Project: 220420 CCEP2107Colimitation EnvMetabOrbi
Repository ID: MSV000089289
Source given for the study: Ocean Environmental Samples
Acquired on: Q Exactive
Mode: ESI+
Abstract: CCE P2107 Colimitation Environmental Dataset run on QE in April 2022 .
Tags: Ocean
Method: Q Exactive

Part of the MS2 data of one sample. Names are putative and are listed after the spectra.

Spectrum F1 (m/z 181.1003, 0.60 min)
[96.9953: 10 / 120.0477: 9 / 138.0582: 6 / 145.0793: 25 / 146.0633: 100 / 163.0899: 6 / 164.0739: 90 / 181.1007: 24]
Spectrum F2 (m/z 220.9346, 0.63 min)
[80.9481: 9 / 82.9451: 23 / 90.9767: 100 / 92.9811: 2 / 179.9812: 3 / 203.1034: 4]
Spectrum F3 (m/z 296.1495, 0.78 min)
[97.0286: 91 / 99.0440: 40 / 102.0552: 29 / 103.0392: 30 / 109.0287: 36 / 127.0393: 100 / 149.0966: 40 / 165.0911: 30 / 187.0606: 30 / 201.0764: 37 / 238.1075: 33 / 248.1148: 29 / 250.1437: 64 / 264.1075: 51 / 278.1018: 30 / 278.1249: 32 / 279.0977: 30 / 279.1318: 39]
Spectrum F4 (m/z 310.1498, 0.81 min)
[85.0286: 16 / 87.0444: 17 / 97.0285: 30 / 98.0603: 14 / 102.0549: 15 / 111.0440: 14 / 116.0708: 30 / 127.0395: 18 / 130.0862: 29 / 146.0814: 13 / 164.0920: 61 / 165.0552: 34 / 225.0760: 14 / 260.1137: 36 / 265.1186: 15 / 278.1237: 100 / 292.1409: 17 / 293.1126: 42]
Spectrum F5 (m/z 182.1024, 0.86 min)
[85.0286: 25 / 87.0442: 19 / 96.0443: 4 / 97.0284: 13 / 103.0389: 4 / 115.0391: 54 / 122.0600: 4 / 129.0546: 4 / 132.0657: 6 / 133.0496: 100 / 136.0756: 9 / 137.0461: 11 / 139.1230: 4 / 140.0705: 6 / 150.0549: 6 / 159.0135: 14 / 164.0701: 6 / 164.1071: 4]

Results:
F1 (181.1003): Ion formula C6H17N2O2S+; adduct and structure open.
F2 (220.9346): Unknown.
F3 (296.1495): Ion formula C15H22NO5+; adduct and structure open.
F4 (310.1498): Assigned ions: 278.1237 C11H20NO7+, 260.1137 C11H18NO6+, 165.0552 C9H9O3+, 164.0920 C6H14NO4+, 116.0708 C5H10NO2+, 97.0285 C5H5O2+. Ion formula C12H24NO8+; adduct and structure open. Confidence 0.91.
F5 (182.1024): Ion C6H16NO5+, likely [M+NH4]+ of C6H12O5; structure open.
